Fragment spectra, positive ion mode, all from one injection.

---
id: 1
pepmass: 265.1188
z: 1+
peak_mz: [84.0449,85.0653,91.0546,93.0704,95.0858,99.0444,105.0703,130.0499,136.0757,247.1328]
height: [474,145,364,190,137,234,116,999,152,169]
label: ["C4H6NO+ loss of C9H11NO3","C5H9O+ loss of C8H8N2O3","C7H7+ benzyl/tropylium","C7H9+ loss of C6H8N2O4","C7H11+ loss of C6H6N2O4","C5H7O2+ loss of C8H10N2O2","C8H9+ loss of C5H8N2O4","C5H8NO3+ loss of C8H9NO","C8H10NO+ loss of C5H7NO3",null]
Call: [M+H]+ of C13H16N2O4: Phenylacetylglutamine, NC(=O)CCC(NC(=O)Cc1ccccc1)C(=O)O. Class: Carboxylic acids and derivatives. RT = 4.4 min.
Structure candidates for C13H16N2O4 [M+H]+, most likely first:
- Phenylacetylglutamine, NC(=O)CCC(NC(=O)Cc1ccccc1)C(=O)O 1.00
- something else 0.00

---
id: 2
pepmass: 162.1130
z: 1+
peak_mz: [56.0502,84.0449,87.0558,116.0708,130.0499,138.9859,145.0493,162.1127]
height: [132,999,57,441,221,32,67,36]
label: ["C3H6N+ loss of C4H10O3","C4H6NO+ loss of C3H10O2",null,"C5H10NO2+ loss of C2H6O",null,null,null,"C7H16NO3+ precursor"]
Call: Ion formula C7H16NO3+; adduct and structure open. Class: Organonitrogen compounds. RT = 3.4 min

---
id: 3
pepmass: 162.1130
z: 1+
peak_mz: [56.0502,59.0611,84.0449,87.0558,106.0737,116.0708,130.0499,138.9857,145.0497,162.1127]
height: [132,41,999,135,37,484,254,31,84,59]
label: ["C3H6N+ loss of C4H10O3",null,"C4H6NO+ loss of C3H10O2",null,null,"C5H10NO2+ loss of C2H6O",null,null,null,"C7H16NO3+ precursor"]
Call: Ion formula C7H16NO3+; adduct and structure open. RT = 3.5 min

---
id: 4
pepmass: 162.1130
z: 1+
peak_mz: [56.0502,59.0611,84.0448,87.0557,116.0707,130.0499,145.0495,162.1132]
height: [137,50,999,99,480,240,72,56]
label: ["C3H6N+ loss of C4H10O3",null,"C4H6NO+ loss of C3H10O2",null,"C5H10NO2+ loss of C2H6O",null,null,"C7H16NO3+ precursor"]
Call: Ion formula C7H16NO3+; adduct and structure open. RT = 3.4 min

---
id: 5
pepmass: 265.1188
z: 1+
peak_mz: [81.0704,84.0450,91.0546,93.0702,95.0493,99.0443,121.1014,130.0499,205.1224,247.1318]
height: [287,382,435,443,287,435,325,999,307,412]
label: ["C6H9+ loss of C7H8N2O4","C4H6NO+ loss of C9H11NO3","C7H7+ loss of C6H10N2O4","C7H9+ loss of C6H8N2O4","C6H7O+ loss of C7H10N2O3","C5H7O2+ loss of C8H10N2O2","C9H13+ loss of C4H4N2O4","C5H8NO3+ loss of C8H9NO",null,null]
Call: Best ion formula, uncertain: C13H17N2O4+. RT = 5.7 min

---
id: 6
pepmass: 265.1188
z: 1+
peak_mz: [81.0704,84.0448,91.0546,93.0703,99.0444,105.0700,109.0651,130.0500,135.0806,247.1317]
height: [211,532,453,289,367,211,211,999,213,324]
label: ["C6H9+ loss of C7H8N2O4","C4H6NO+ loss of C9H11NO3","C7H7+ loss of C6H10N2O4","C7H9+ loss of C6H8N2O4","C5H7O2+ loss of C8H10N2O2","C8H9+ loss of C5H8N2O4","C7H9O+ loss of C6H8N2O3","C5H8NO3+ loss of C8H9NO","C9H11O+ loss of C4H6N2O3",null]
Call: Best ion formula, uncertain: C13H17N2O4+. RT = 5.2 min.
Structure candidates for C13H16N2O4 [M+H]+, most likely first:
- Phenylacetylglutamine, NC(=O)CCC(NC(=O)Cc1ccccc1)C(=O)O 0.24
- something else 0.76

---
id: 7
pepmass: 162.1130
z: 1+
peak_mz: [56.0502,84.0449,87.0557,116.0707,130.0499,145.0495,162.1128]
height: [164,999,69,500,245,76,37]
label: ["C3H6N+ loss of C4H10O3","C4H6NO+ loss of C3H10O2",null,"C5H10NO2+ loss of C2H6O",null,null,"C7H16NO3+ precursor"]
Call: Ion formula C7H16NO3+; adduct and structure open. Class: Organonitrogen compounds. RT = 3.4 min

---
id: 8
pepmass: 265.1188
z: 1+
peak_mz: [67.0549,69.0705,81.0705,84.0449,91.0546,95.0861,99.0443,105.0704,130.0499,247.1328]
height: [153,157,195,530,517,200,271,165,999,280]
label: ["C5H7+ loss of C8H10N2O4","C5H9+ loss of C8H8N2O4","C6H9+ loss of C7H8N2O4","C4H6NO+ loss of C9H11NO3","C7H7+ benzyl/tropylium","C7H11+ loss of C6H6N2O4","C5H7O2+ loss of C8H10N2O2","C8H9+ loss of C5H8N2O4","C5H8NO3+ loss of C8H9NO",null]
Call: [M+H]+ of C13H16N2O4: Phenylacetylglutamine, NC(=O)CCC(NC(=O)Cc1ccccc1)C(=O)O. RT = 8.2 min.
Structure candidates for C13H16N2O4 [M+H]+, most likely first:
- Phenylacetylglutamine, NC(=O)CCC(NC(=O)Cc1ccccc1)C(=O)O 0.94
- something else 0.06

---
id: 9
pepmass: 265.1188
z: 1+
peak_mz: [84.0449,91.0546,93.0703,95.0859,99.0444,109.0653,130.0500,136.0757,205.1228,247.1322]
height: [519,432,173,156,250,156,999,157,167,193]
label: ["C4H6NO+ loss of C9H11NO3","C7H7+ benzyl/tropylium","C7H9+ loss of C6H8N2O4","C7H11+ loss of C6H6N2O4","C5H7O2+ loss of C8H10N2O2","C7H9O+ loss of C6H8N2O3","C5H8NO3+ loss of C8H9NO","C8H10NO+ loss of C5H7NO3",null,null]
Call: [M+H]+ of C13H16N2O4: Phenylacetylglutamine, NC(=O)CCC(NC(=O)Cc1ccccc1)C(=O)O. RT = 4.6 min.
Structure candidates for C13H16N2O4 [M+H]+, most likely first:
- Phenylacetylglutamine, NC(=O)CCC(NC(=O)Cc1ccccc1)C(=O)O 1.00
- something else 0.00

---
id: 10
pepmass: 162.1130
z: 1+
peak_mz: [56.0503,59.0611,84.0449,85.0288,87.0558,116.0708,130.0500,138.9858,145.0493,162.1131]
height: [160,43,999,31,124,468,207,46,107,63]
label: ["C3H6N+ loss of C4H10O3",null,"C4H6NO+ loss of C3H10O2",null,null,"C5H10NO2+ loss of C2H6O",null,null,null,"C7H16NO3+ precursor"]
Call: Ion formula C7H16NO3+; adduct and structure open. Class: Organonitrogen compounds. RT = 3.4 min

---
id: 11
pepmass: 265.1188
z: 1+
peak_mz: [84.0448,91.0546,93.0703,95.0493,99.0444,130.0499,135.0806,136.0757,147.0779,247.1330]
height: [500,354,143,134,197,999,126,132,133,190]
label: ["C4H6NO+ loss of C9H11NO3","C7H7+ benzyl/tropylium","C7H9+ loss of C6H8N2O4","C6H7O+ loss of C7H10N2O3","C5H7O2+ loss of C8H10N2O2","C5H8NO3+ loss of C8H9NO","C9H11O+ loss of C4H6N2O3","C8H10NO+ loss of C5H7NO3",null,null]
Call: [M+H]+ of C13H16N2O4: Phenylacetylglutamine, NC(=O)CCC(NC(=O)Cc1ccccc1)C(=O)O. Class: Carboxylic acids and derivatives. RT = 4.4 min.
Structure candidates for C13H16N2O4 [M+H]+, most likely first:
- Phenylacetylglutamine, NC(=O)CCC(NC(=O)Cc1ccccc1)C(=O)O 0.94
- something else 0.06

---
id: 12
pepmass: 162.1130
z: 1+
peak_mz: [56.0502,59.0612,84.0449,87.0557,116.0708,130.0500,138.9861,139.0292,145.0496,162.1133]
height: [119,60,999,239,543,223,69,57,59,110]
label: ["C3H6N+ loss of C4H10O3",null,"C4H6NO+ loss of C3H10O2",null,"C5H10NO2+ loss of C2H6O",null,null,null,null,"C7H16NO3+ precursor"]
Call: Ion formula C7H16NO3+; adduct and structure open. RT = 3.4 min

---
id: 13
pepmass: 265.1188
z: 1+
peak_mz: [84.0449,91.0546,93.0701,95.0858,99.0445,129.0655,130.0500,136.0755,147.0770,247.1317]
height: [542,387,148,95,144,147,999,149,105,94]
label: ["C4H6NO+ loss of C9H11NO3","C7H7+ loss of C6H10N2O4",null,null,null,"C5H9N2O2+ loss of C8H8O2","C5H8NO3+ loss of C8H9NO","C8H10NO+ loss of C5H7NO3","C5H11N2O3+ loss of C8H6O",null]
Call: Level 3: C13H16N2O4 | [M+H]+ | Phenylacetylglutamine or isomer | C(C(=O)NC(CCC(N)=O)C(=O)O)c1ccccc1. RT = 3.1 min

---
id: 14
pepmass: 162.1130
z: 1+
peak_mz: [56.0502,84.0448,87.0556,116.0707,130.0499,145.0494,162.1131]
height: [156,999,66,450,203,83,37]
label: ["C3H6N+ loss of C4H10O3","C4H6NO+ loss of C3H10O2",null,"C5H10NO2+ loss of C2H6O",null,null,"C7H16NO3+ precursor"]
Call: Ion formula C7H16NO3+; adduct and structure open. RT = 3.4 min

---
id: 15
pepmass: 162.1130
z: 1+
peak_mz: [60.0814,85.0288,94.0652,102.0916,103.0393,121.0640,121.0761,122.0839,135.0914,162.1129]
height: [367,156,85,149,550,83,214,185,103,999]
label: ["C3H10N+ loss of C4H6O3","C4H5O2+ loss of C3H11NO","C6H8N+ loss of CH8O3","C5H12NO+ loss of C2H4O2","C4H7O3+ loss of C3H9N",null,null,null,null,"C7H16NO3+ precursor"]
Call: Ion formula C7H16NO3+; adduct and structure open. RT = 12.1 min

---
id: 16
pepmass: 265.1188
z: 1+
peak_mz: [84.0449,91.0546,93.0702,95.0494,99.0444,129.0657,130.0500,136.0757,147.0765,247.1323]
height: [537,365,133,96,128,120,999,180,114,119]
label: ["C4H6NO+ loss of C9H11NO3","C7H7+ loss of C6H10N2O4",null,null,null,"C5H9N2O2+ loss of C8H8O2","C5H8NO3+ loss of C8H9NO","C8H10NO+ loss of C5H7NO3","C5H11N2O3+ loss of C8H6O",null]
Call: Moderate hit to Phenylacetylglutamine, OC(=O)C(CCC(N)=O)NC(=O)Cc1ccccc1; C13H16N2O4 as [M+H]+. The formula is firmer than the structure. Class: Organic acids and derivatives > Carboxylic acids and derivatives. RT = 3.1 min

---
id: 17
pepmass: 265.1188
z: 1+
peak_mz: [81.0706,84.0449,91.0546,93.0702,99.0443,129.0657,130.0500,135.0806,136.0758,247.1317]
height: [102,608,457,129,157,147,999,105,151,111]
label: [null,"C4H6NO+ loss of C9H11NO3","C7H7+ loss of C6H10N2O4",null,null,"C5H9N2O2+ loss of C8H8O2","C5H8NO3+ loss of C8H9NO",null,"C8H10NO+ loss of C5H7NO3",null]
Call: Formula C13H16N2O4, ion [M+H]+. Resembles Phenylacetylglutamine (NC(=O)CCC(NC(=O)Cc1ccccc1)C(=O)O) but not peak for peak; possibly an isomer. (Organic acids and derivatives / Carboxylic acids and derivatives). RT = 3.1 min

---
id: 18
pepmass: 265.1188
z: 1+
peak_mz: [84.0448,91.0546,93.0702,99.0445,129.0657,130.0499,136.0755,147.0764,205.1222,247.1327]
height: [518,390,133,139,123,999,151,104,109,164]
label: ["C4H6NO+ loss of C9H11NO3","C7H7+ benzyl/tropylium","C7H9+ loss of C6H8N2O4","C5H7O2+ loss of C8H10N2O2","C5H9N2O2+ loss of C8H8O2","C5H8NO3+ loss of C8H9NO","C8H10NO+ loss of C5H7NO3","C5H11N2O3+ loss of C8H6O",null,null]
Call: [M+H]+ of C13H16N2O4: Phenylacetylglutamine, NC(=O)CCC(NC(=O)Cc1ccccc1)C(=O)O. Class: Carboxylic acids and derivatives. RT = 3.2 min.
Structure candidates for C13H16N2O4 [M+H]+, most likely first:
- Phenylacetylglutamine, NC(=O)CCC(NC(=O)Cc1ccccc1)C(=O)O 1.00
- something else 0.00

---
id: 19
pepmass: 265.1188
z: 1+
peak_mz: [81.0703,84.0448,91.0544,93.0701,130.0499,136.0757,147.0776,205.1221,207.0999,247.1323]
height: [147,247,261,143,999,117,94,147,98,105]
label: [null,"C4H6NO+ loss of C9H11NO3","C7H7+ loss of C6H10N2O4",null,"C5H8NO3+ loss of C8H9NO","C8H10NO+ loss of C5H7NO3","C5H11N2O3+ loss of C8H6O",null,null,null]
Call: C13H16N2O4, [M+H]+: Phenylacetylglutamine or an isomer (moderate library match). NC(=O)CCC(NC(=O)Cc1ccccc1)C(=O)O. RT = 9.4 min

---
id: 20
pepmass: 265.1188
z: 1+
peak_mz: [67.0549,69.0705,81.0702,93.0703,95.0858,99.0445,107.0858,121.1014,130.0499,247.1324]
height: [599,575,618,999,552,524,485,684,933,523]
label: ["C5H7+ loss of C8H10N2O4","C5H9+ loss of C8H8N2O4","C6H9+ loss of C7H8N2O4","C7H9+ loss of C6H8N2O4","C7H11+ loss of C6H6N2O4","C5H7O2+ loss of C8H10N2O2","C8H11+ loss of C5H6N2O4","C9H13+ loss of C4H4N2O4","C5H8NO3+ loss of C8H9NO",null]
Call: Ion formula C13H17N2O4+; adduct and structure open. RT = 6.6 min

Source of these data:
Mass spectrometer: Q Exactive Plus
Material: phenylacetyl L-glutamine
Run type: standard
Dose: 100 uM
Dataset: Swabbing Project Massive Documents data
